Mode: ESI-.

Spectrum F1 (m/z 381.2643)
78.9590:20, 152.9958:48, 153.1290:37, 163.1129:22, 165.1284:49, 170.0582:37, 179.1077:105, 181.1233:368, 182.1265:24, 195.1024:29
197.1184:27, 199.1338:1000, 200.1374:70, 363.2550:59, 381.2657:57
Composition C22H37O5-; not identified further. Collision energy 27.5.
Fragment ions: m/z 381.2657 precursor | m/z 363.2550 C22H35O4- (H2O lost) | m/z 199.1338 C11H19O3- | m/z 181.1233 C11H17O2- | m/z 179.1077 C11H15O2- | m/z 165.1284 C11H17O-

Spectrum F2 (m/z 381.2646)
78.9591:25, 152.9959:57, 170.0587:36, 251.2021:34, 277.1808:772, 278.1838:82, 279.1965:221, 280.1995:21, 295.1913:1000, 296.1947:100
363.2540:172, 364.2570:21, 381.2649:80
Ion C22H37O5-, likely [M-H]- of C22H38O5; structure open. Likely class: Fatty Acyls. Collision energy 27.5.
Fragment ions: m/z 381.2649 precursor | m/z 363.2540 C22H35O4- (H2O lost) | m/z 295.1913 C17H27O4- (C5H10O lost) | m/z 279.1965 C17H27O3- | m/z 277.1808 C17H25O3-

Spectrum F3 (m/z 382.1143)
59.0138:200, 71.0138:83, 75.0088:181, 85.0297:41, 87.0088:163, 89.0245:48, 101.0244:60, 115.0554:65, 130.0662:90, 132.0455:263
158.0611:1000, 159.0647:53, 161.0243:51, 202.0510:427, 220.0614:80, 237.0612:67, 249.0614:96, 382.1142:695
Ion C17H20NO9-, likely [M-H]- of C17H21NO9; structure open. Collision energy 27.5.
Fragment ions: m/z 382.1142 precursor | m/z 249.0614 C9H13O8- | m/z 237.0612 C8H13O8- | m/z 220.0614 C11H10NO4- | m/z 202.0510 C11H8NO3- | m/z 161.0243 C9H5O3- | m/z 158.0611 C10H8NO- | m/z 132.0455 C8H6NO- | m/z 130.0662 C9H8N- | m/z 115.0554 C9H7- | m/z 101.0244 C4H5O3- | m/z 89.0245 C3H5O3- | m/z 87.0088 C3H3O3- | m/z 85.0297 C4H5O2- | m/z 75.0088 C2H3O3- | m/z 71.0138 C3H3O2- | m/z 59.0138 C2H3O2-
Candidates for C17H21NO9 [M-H]-, with the chance of each: O=C(O)C(Cc1c[nH]c2ccc(O)cc12)OC1OC(CO)C(O)C(O)C1O (in silico) 9% | O=C(O)C(CC1C(=O)Nc2ccccc21)OC1OC(CO)C(O)C(O)C1O (in silico) 3% | none of these 88%

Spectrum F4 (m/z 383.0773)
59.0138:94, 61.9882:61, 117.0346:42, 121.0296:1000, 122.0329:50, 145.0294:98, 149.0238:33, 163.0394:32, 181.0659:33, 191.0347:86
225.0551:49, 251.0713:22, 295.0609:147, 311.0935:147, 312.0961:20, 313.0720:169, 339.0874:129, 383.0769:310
Ion C20H15O8-, likely [M-H]- of C20H16O8; structure open. Collision energy 27.5.
Fragment ions: m/z 383.0769 precursor | m/z 339.0874 C19H15O6- (CO2 lost) | m/z 313.0720 C17H13O6- (C3H2O2 lost) | m/z 311.0935 C18H15O5- (C2O3 lost) | m/z 191.0347 C10H7O4- | m/z 145.0294 C9H5O2- | m/z 121.0296 C7H5O2- | m/z 117.0346 C8H5O- | m/z 59.0138 C2H3O2-
Candidates for C20H16O8 [M-H]-, with the chance of each: O=C1OCCOC(=O)c2ccc(cc2)C(=O)OCCOC(=O)c2ccc1cc2 34% | O=C1OCCOC(=O)c2ccccc2C(=O)OCCOC(=O)c2ccccc21 15% | O=C1OCCOC(=O)c2cccc(c2)C(=O)OCCOC(=O)c2cccc1c2 9% | none of these 42%

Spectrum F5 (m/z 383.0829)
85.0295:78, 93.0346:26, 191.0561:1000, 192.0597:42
Best ion formula, uncertain: C13H19O13-. Collision energy 27.5.
Fragment ions: m/z 191.0561 C7H11O6- | m/z 85.0295 C4H5O2-

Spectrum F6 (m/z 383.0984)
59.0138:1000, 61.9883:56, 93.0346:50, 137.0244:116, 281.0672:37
Ion C17H19O10-, likely [M-H]- of C17H20O10; structure open. Collision energy 27.5.
Fragment ions: m/z 137.0244 C7H5O3- | m/z 93.0346 C6H5O- | m/z 59.0138 C2H3O2-

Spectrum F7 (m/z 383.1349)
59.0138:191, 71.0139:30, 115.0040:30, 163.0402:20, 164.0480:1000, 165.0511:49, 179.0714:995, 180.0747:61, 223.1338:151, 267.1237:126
Ion C18H23O9-, likely [M-H]- of C18H24O9; structure open. Collision energy 27.5.
Fragment ions: m/z 267.1237 C14H19O5- | m/z 223.1338 C13H19O3- | m/z 179.0714 C10H11O3- | m/z 164.0480 C9H8O3-• | m/z 59.0138 C2H3O2-

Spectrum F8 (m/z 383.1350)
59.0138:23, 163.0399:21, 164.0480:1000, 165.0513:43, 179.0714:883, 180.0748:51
Ion C18H23O9-, likely [M-H]- of C18H24O9; structure open. Collision energy 27.5.
Fragment ions: m/z 179.0714 C10H11O3- | m/z 164.0480 C9H8O3-•

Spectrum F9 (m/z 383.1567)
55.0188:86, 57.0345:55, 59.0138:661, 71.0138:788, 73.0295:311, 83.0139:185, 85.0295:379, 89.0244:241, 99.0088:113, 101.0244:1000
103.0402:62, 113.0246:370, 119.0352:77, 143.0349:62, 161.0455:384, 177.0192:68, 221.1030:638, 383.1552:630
Composition C15H27O11-; not identified further. Likely class: Organooxygen compounds. Collision energy 27.5.
Fragment ions: m/z 383.1552 precursor | m/z 221.1030 C9H17O6- | m/z 177.0192 C9H5O4- | m/z 161.0455 C6H9O5- | m/z 143.0349 C6H7O4- | m/z 119.0352 C4H7O4- | m/z 113.0246 C5H5O3- | m/z 103.0402 C4H7O3- | m/z 101.0244 C4H5O3- | m/z 99.0088 C4H3O3- | m/z 89.0244 C3H5O3- | m/z 85.0295 C4H5O2- | m/z 83.0139 C4H3O2- | m/z 73.0295 C3H5O2- | m/z 71.0138 C3H3O2- | m/z 59.0138 C2H3O2- | m/z 57.0345 C3H5O- | m/z 55.0188 C3H3O-

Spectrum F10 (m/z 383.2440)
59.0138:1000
Composition C21H35O6-; not identified further. Collision energy 27.5.
Fragment ions: m/z 59.0138 C2H3O2-

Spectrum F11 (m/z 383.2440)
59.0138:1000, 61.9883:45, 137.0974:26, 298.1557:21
Composition C21H35O6-; not identified further. Collision energy 27.5.
Fragment ions: m/z 59.0138 C2H3O2-

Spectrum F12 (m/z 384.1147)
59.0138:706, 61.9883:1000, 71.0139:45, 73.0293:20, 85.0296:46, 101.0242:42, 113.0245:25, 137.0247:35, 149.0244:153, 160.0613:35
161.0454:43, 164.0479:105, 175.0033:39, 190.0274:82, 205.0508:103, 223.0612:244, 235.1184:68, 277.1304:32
The ion is best explained as C13H22NO12-. Collision energy 27.5.
Fragment ions: m/z 235.1184 C10H19O6- | m/z 223.0612 C11H11O5- | m/z 205.0508 C11H9O4- | m/z 164.0479 C9H8O3-• | m/z 161.0454 C6H9O5- | m/z 149.0244 C8H5O3- | m/z 101.0242 C4H5O3- | m/z 85.0296 C4H5O2- | m/z 71.0139 C3H3O2- | m/z 59.0138 C2H3O2-

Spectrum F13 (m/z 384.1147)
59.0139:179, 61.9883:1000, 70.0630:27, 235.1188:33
The ion is best explained as C13H22NO12-. Collision energy 27.5.
Fragment ions: m/z 59.0139 C2H3O2-

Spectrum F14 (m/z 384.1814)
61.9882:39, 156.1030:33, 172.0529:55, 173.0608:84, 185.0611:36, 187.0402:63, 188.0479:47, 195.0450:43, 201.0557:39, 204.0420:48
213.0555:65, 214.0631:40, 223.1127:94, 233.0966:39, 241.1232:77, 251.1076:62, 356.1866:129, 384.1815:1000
Composition C22H26NO5-; not identified further. Collision energy 27.5.
Fragment ions: m/z 384.1815 precursor | m/z 356.1866 C21H26NO4- (CO lost) | m/z 251.1076 C17H15O2- | m/z 241.1232 C16H17O2- | m/z 223.1127 C16H15O- | m/z 214.0631 C13H10O3-• | m/z 213.0555 C13H9O3- | m/z 201.0557 C12H9O3- | m/z 195.0450 C13H7O2- | m/z 188.0479 C11H8O3-• | m/z 187.0402 C11H7O3- | m/z 185.0611 C12H9O2- | m/z 173.0608 C11H9O2- | m/z 172.0529 C11H8O2-• | m/z 156.1030 C8H14NO2-

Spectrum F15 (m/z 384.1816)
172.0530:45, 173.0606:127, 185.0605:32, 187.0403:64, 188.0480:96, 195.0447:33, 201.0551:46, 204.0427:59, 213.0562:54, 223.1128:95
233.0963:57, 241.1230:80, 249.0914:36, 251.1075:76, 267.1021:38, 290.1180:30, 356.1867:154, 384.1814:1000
Composition C22H26NO5-; not identified further. Collision energy 27.5.
Fragment ions: m/z 384.1814 precursor | m/z 356.1867 C21H26NO4- (CO lost) | m/z 251.1075 C17H15O2- | m/z 241.1230 C16H17O2- | m/z 223.1128 C16H15O- | m/z 213.0562 C13H9O3- | m/z 204.0427 C11H8O4-• | m/z 195.0447 C13H7O2- | m/z 188.0480 C11H8O3-• | m/z 187.0403 C11H7O3- | m/z 185.0605 C12H9O2- | m/z 173.0606 C11H9O2- | m/z 172.0530 C11H8O2-•

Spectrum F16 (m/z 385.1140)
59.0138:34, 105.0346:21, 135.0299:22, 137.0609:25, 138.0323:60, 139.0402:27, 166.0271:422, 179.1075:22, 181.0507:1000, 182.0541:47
Ion C17H21O10-, likely [M-H]- of C17H22O10; structure open. Likely class: Organooxygen compounds. Collision energy 27.5.
Fragment ions: m/z 181.0507 C9H9O4- | m/z 166.0271 C8H6O4-•

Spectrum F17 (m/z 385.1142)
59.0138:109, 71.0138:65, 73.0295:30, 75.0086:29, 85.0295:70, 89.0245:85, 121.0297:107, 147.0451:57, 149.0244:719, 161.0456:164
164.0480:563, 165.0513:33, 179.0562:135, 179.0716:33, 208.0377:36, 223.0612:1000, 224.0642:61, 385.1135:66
Ion C17H21O10-, likely [M-H]- of C17H22O10; structure open. Collision energy 27.5.
Fragment ions: m/z 385.1135 precursor | m/z 223.0612 C11H11O5- | m/z 179.0562 C6H11O6- | m/z 164.0480 C9H8O3-• | m/z 161.0456 C6H9O5- | m/z 149.0244 C8H5O3- | m/z 147.0451 C9H7O2- | m/z 121.0297 C7H5O2- | m/z 89.0245 C3H5O3- | m/z 85.0295 C4H5O2- | m/z 71.0138 C3H3O2- | m/z 59.0138 C2H3O2-
Candidates for C17H22O10 [M-H]-, with the chance of each: Sinapic acid O-glucoside, COc1cc(C=CC(=O)O)cc(OC)c1OC1OC(CO)C(O)C(O)C1O 49% | Sinapoylhexoside, COc1cc(C=CC(=O)OC2OC(CO)C(O)C(O)C2O)cc(OC)c1O 16% | none of these 35%

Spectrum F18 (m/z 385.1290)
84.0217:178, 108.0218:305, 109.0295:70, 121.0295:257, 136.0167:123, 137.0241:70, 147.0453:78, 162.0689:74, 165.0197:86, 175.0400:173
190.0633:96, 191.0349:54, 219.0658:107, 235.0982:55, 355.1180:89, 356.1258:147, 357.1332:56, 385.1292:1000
Composition C21H21O7-; not identified further. Collision energy 27.5.
Fragment ions: m/z 385.1292 precursor | m/z 235.0982 C13H15O4- | m/z 191.0349 C10H7O4- | m/z 190.0633 C11H10O3-• | m/z 175.0400 C10H7O3- | m/z 165.0197 C8H5O4- | m/z 162.0689 C10H10O2-• | m/z 147.0453 C9H7O2- | m/z 137.0241 C7H5O3- | m/z 136.0167 C7H4O3-• | m/z 121.0295 C7H5O2- | m/z 109.0295 C6H5O2- | m/z 108.0218 C6H4O2-•

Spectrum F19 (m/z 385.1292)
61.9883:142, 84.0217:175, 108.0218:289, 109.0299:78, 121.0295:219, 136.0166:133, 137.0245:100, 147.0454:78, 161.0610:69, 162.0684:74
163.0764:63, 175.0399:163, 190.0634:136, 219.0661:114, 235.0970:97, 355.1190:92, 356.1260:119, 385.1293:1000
Composition C21H21O7-; not identified further. Likely class: Furanoid lignans. Collision energy 27.5.
Fragment ions: m/z 385.1293 precursor | m/z 355.1190 C20H19O6- (CH2O lost) | m/z 219.0661 C12H11O4- | m/z 190.0634 C11H10O3-• | m/z 175.0399 C10H7O3- | m/z 163.0764 C10H11O2- | m/z 162.0684 C10H10O2-• | m/z 161.0610 C10H9O2- | m/z 147.0454 C9H7O2- | m/z 137.0245 C7H5O3- | m/z 136.0166 C7H4O3-• | m/z 121.0295 C7H5O2- | m/z 109.0299 C6H5O2- | m/z 108.0218 C6H4O2-•

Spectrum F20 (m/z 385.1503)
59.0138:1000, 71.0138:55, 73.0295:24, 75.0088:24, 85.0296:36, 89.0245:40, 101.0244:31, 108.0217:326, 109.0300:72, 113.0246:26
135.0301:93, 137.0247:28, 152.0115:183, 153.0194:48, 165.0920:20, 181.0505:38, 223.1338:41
Composition C18H25O9-; not identified further. Collision energy 27.5.
Fragment ions: m/z 223.1338 C13H19O3- | m/z 153.0194 C7H5O4- | m/z 152.0115 C7H4O4-• | m/z 135.0301 C4H7O5- | m/z 109.0300 C6H5O2- | m/z 108.0217 C6H4O2-• | m/z 89.0245 C3H5O3- | m/z 71.0138 C3H3O2- | m/z 59.0138 C2H3O2-

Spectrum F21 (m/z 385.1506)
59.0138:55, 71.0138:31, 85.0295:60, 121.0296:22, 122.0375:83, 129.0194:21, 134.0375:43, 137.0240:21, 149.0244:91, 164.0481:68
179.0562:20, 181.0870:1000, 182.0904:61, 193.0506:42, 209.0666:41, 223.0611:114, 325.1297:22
Ion C18H25O9-, likely [M-H]- of C18H26O9; structure open. Collision energy 27.5.
Fragment ions: m/z 223.0611 C11H11O5- | m/z 209.0666 C7H13O7- | m/z 193.0506 C10H9O4- | m/z 181.0870 C10H13O3- | m/z 149.0244 C8H5O3- | m/z 85.0295 C4H5O2- | m/z 59.0138 C2H3O2-

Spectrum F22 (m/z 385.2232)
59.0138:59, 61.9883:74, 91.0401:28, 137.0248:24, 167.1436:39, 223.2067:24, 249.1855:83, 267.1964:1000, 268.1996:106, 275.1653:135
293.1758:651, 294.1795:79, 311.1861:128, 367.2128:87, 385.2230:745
Composition C20H33O7-; not identified further. Collision energy 27.5.
Fragment ions: m/z 385.2230 precursor | m/z 367.2128 C20H31O6- (H2O lost) | m/z 311.1861 C17H27O5- (C3H6O2 lost) | m/z 293.1758 C17H25O4- (C3H8O3 lost) | m/z 275.1653 C17H23O3- | m/z 267.1964 C16H27O3- | m/z 59.0138 C2H3O2-

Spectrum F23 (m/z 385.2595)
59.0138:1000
Composition C21H37O6-; not identified further. Collision energy 27.5.
Fragment ions: m/z 59.0138 C2H3O2-

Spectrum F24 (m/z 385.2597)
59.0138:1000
Composition C21H37O6-; not identified further. Collision energy 27.5.
Fragment ions: m/z 59.0138 C2H3O2-

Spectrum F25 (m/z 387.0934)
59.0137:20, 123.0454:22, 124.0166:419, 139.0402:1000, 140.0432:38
Ion C16H19O11-, likely [M-H]- of C16H20O11; structure open. Collision energy 27.5.
Fragment ions: m/z 139.0402 C7H7O3- | m/z 124.0166 C6H4O3-•

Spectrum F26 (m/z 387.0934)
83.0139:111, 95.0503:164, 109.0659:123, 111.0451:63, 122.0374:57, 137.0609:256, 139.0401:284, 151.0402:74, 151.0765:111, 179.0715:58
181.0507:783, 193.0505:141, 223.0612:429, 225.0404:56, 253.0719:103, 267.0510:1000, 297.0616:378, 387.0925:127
Ion C16H19O11-, likely [M-H]- of C16H20O11; structure open. Collision energy 27.5.
Fragment ions: m/z 387.0925 precursor | m/z 297.0616 C13H13O8- (C3H6O3 lost) | m/z 267.0510 C12H11O7- | m/z 253.0719 C12H13O6- | m/z 225.0404 C10H9O6- | m/z 223.0612 C11H11O5- | m/z 193.0505 C10H9O4- | m/z 181.0507 C9H9O4- | m/z 179.0715 C10H11O3- | m/z 151.0765 C9H11O2- | m/z 151.0402 C8H7O3- | m/z 139.0401 C7H7O3- | m/z 137.0609 C8H9O2- | m/z 111.0451 C6H7O2- | m/z 109.0659 C7H9O- | m/z 95.0503 C6H7O- | m/z 83.0139 C4H3O2-

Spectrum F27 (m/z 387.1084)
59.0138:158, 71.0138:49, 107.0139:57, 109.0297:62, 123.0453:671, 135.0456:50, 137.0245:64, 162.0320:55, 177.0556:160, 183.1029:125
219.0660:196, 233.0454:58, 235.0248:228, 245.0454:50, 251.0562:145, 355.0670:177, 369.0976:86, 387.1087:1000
Ion C20H19O8-, likely [M-H]- of C20H20O8; structure open. Collision energy 27.5.
Fragment ions: m/z 387.1087 precursor | m/z 251.0562 C12H11O6- | m/z 245.0454 C13H9O5- | m/z 235.0248 C11H7O6- | m/z 233.0454 C12H9O5- | m/z 219.0660 C12H11O4- | m/z 177.0556 C10H9O3- | m/z 137.0245 C7H5O3- | m/z 135.0456 C8H7O2- | m/z 123.0453 C7H7O2- | m/z 109.0297 C6H5O2- | m/z 71.0138 C3H3O2- | m/z 59.0138 C2H3O2-

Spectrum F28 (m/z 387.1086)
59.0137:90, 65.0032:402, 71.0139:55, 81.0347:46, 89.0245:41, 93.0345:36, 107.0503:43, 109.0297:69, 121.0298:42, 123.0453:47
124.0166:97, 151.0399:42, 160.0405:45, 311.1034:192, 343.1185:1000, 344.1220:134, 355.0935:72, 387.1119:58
Ion C20H19O8-, likely [M-H]- of C20H20O8; structure open. Collision energy 27.5.
Fragment ions: m/z 387.1119 precursor | m/z 343.1185 C19H19O6- (CO2 lost) | m/z 151.0399 C8H7O3- | m/z 123.0453 C7H7O2- | m/z 121.0298 C7H5O2- | m/z 109.0297 C6H5O2- | m/z 107.0503 C7H7O- | m/z 89.0245 C3H5O3- | m/z 81.0347 C5H5O- | m/z 71.0139 C3H3O2- | m/z 65.0032 C4HO- | m/z 59.0137 C2H3O2-

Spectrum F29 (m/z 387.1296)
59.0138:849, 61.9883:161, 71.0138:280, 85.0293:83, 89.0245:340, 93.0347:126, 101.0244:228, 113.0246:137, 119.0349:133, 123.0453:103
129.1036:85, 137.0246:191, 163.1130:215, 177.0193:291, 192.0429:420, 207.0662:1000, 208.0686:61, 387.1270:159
Composition C17H23O10-; not identified further. Collision energy 27.5.
Fragment ions: m/z 387.1270 precursor | m/z 207.0662 C11H11O4- | m/z 192.0429 C10H8O4-• | m/z 177.0193 C9H5O4- | m/z 163.1130 C11H15O- | m/z 137.0246 C7H5O3- | m/z 123.0453 C7H7O2- | m/z 119.0349 C4H7O4- | m/z 113.0246 C5H5O3- | m/z 101.0244 C4H5O3- | m/z 93.0347 C6H5O- | m/z 89.0245 C3H5O3- | m/z 85.0293 C4H5O2- | m/z 71.0138 C3H3O2- | m/z 59.0138 C2H3O2-

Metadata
Study organism: Zanthoxylum armatum
Acquired on: Q Exactive
Data set: Reference metabolome of Zanthoxylum armatum, several tissues, redundant spectra removed
